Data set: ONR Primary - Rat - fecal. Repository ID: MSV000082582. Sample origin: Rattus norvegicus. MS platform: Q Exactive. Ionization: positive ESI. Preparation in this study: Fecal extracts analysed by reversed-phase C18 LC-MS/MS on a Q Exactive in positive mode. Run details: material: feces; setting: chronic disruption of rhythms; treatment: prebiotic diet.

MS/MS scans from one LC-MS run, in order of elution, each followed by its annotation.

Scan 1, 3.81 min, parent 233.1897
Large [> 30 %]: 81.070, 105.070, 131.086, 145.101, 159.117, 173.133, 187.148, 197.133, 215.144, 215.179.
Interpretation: Ion formula C16H25O+; adduct and structure open.
Fragment ions: 81.070: C6H9+; 105.070: C8H9+; 131.086: C10H11+; 145.101: C11H13+; 159.117: C12H15+; 173.133: C13H17+; 187.148: C14H19+; 215.179: C16H23+

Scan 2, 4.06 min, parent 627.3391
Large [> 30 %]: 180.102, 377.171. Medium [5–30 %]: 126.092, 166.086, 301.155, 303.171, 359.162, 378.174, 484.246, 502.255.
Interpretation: C33H47N4O8+; most likely C33H46N4O8 as [M+H]+. No structure assigned. Class: Tetrapyrroles and derivatives.
Fragment ions: 126.092: C7H12NO+; 166.086: C9H12NO2+; 180.102: C10H14NO2+; 301.155: C17H21N2O3+; 303.171: C17H23N2O3+; 377.171: C19H25N2O6+; 484.246: C26H34N3O6+; 502.255: C26H36N3O7+

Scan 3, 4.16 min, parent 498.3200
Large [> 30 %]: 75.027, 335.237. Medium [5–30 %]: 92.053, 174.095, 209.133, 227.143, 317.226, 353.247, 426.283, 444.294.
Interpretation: Not annotated.

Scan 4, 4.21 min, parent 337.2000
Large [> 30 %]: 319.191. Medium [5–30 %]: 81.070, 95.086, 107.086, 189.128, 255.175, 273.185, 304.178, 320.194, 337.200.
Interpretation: Best ion formula, uncertain: C19H29O5+.
Fragment ions: 81.070: C6H9+; 95.086: C7H11+; 107.086: C8H11+; 189.128: C13H17O+; 255.175: C18H23O+; 273.185: C18H25O2+; 319.191: C19H27O4+; 337.200: C19H29O5+ precursor

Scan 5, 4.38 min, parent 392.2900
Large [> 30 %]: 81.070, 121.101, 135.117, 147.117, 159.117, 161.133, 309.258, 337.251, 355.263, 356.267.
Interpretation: Level 4: C22H37N3O3 | [M+H]+.
Fragment ions: 81.070: C6H9+; 121.101: C9H13+; 135.117: C10H15+; 147.117: C11H15+; 159.117: C12H15+; 161.133: C12H17+; 337.251: C22H31N3+•; 355.263: C22H33N3O+•

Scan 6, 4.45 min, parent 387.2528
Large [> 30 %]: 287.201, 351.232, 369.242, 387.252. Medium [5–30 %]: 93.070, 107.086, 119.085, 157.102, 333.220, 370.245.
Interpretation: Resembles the [M+H-H2O]+ spectrum of a known compound (CC(CCC(=O)O)C1CCC2C3C(=O)CC4CC(=O)CCC4(C)C3CCC12C, m/z 371.2581); the precursor differs by +O. Ion formula C24H35O4+. The formula is firmer than the structure.
Fragment ions: 107.086: C8H11+; 119.085: C9H11+; 157.102: C12H13+; 333.220: C24H29O+; 351.232: C24H31O2+; 369.242: C24H33O3+; 387.252: C24H35O4+ precursor

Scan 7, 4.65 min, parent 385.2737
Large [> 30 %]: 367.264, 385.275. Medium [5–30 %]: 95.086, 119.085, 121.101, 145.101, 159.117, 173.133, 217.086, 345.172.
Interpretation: Ion formula C25H37O3+; adduct and structure open. Class: Steroids and steroid derivatives.
Fragment ions: 95.086: C7H11+; 119.085: C9H11+; 121.101: C9H13+; 145.101: C11H13+; 159.117: C12H15+; 173.133: C13H17+; 217.086: C13H13O3+; 367.264: C25H35O2+; 385.275: C25H37O3+ precursor

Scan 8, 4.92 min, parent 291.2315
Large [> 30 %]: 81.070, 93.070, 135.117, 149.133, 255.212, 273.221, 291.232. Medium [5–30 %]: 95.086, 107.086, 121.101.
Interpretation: C19H31O2+; most likely C19H30O2 as [M+H]+. No structure assigned.
Fragment ions: 81.070: C6H9+; 93.070: C7H9+; 95.086: C7H11+; 107.086: C8H11+; 121.101: C9H13+; 135.117: C10H15+; 149.133: C11H17+; 255.212: C19H27+; 273.221: C19H29O+; 291.232: C19H31O2+ precursor
Candidates for C19H30O2 [M+H]+, with the chance of each: androst-5-en-3beta,17beta-diol, CC12CCC(O)CC1=CCC1C2CCC2(C)C(O)CCC12: 0.11; none of these: 0.89
